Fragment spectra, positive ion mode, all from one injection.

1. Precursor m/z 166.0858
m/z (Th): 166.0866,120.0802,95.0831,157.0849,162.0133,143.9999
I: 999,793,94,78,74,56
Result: Ion C9H12NO2+, likely [M+H]+ of C9H11NO2; structure open. Confidence 0.98. Retention 0.8 min.
Fragment ions: 120.0802 C8H10N+ | 166.0866 C9H12NO2+ (precursor)
Ranked candidates for C9H11NO2 [M+H]+: Phenylalanine, NC(Cc1ccccc1)C(=O)O 34% | not listed 66%

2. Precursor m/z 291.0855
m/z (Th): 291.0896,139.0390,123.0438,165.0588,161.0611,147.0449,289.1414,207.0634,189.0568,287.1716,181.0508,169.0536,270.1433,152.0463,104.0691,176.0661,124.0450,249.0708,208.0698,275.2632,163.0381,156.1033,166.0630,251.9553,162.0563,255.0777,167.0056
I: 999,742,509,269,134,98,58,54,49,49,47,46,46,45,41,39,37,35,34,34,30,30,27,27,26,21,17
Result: Not annotated. Retention 2.1 min.

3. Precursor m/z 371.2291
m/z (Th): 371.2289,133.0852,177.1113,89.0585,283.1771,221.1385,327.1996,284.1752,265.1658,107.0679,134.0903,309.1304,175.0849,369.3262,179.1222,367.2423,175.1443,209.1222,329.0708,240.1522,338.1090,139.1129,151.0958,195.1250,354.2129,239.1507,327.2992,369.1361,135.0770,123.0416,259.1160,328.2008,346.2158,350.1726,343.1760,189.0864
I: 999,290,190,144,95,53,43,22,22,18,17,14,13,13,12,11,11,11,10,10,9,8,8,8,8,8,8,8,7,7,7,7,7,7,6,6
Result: Ion formula C16H35O9+; adduct and structure open. Class: Organooxygen compounds. Possibly formed in the source. Confidence 1.00. Retention 2.4 min.
Fragment ions: 89.0585 C4H9O2+ | 133.0852 C6H13O3+ | 177.1113 C8H17O4+ | 221.1385 C10H21O5+ | 265.1658 C12H25O6+ | 327.1996 C14H31O8+ | 371.2289 C16H35O9+ (precursor)

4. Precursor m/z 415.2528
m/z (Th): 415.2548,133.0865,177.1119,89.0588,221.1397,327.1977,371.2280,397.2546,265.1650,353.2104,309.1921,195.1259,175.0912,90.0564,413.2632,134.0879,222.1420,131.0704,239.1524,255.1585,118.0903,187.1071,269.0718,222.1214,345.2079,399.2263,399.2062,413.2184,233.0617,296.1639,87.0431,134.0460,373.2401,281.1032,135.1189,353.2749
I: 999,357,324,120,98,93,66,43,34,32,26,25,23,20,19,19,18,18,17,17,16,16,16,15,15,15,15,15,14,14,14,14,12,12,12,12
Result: C18H38O10, [M+H]+: Nonaethylene glycol or an isomer (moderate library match). OCCOCCOCCOCCOCCOCCOCCOCCOCCO. Belongs to Organooxygen compounds. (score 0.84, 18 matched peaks). Retention 2.5 min.
Fragment ions: 87.0431 C4H7O2+ | 89.0588 C4H9O2+ | 131.0704 C6H11O3+ | 133.0865 C6H13O3+ | 177.1119 C8H17O4+ | 221.1397 C10H21O5+ | 265.1650 C12H25O6+ | 309.1921 C14H29O7+ | 371.2280 C16H35O9+ | 415.2548 C18H39O10+ (precursor)

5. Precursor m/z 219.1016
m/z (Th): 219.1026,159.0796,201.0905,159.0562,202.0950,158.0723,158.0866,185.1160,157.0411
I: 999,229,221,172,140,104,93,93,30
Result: Ion formula C13H15O3+; adduct and structure open. Confidence 0.90. Retention 2.7 min.
Fragment ions: 159.0796 C11H11O+ | 201.0905 C13H13O2+ | 219.1026 C13H15O3+ (precursor)
Ranked candidates for C13H14O3 [M+H]+: 5-Acetyl-2-(1-hydroxy-1-methylethyl)benzofuran, CC(=O)c1ccc2oc(C(C)(C)O)cc2c1 10% | not listed 90%

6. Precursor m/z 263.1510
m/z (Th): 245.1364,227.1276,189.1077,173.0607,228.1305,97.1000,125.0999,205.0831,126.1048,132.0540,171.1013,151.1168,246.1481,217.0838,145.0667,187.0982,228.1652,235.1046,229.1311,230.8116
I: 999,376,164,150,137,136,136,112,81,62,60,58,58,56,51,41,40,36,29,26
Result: Not annotated. Retention 3.0 min.

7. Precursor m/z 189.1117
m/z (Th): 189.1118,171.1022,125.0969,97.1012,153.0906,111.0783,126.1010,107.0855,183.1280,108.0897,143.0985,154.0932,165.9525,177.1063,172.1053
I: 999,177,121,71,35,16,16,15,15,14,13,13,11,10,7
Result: Formula C9H16O4, ion [M+H]+. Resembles Azelaic acid (O=C(O)CCCCCCCC(=O)O) but not peak for peak; possibly an isomer. Compound class: Lipids and lipid-like molecules / Fatty Acyls. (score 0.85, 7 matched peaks). Retention 3.1 min.
Fragment ions: 97.1012 C7H13+ | 107.0855 C8H11+ | 125.0969 C8H13O+ | 153.0906 C9H13O2+ | 171.1022 C9H15O3+ | 189.1118 C9H17O4+ (precursor)

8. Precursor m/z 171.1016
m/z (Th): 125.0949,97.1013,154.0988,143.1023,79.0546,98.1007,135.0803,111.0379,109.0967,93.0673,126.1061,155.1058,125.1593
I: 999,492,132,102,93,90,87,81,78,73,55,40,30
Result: Ion formula C9H15O3+; adduct and structure open. Confidence 0.98. Retention 3.1 min.
Fragment ions: 79.0546 C6H7+ | 97.1013 C7H13+ | 125.0949 C8H13O+ | 135.0803 C9H11O+

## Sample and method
Organism: Homo sapiens
Mass spectrometer: maXis
Preparation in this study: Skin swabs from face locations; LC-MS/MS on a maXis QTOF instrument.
This injection: material: facial skin swab; time: day 14, 24 hours after use; treatment: Colgate facial cleanser
Dataset: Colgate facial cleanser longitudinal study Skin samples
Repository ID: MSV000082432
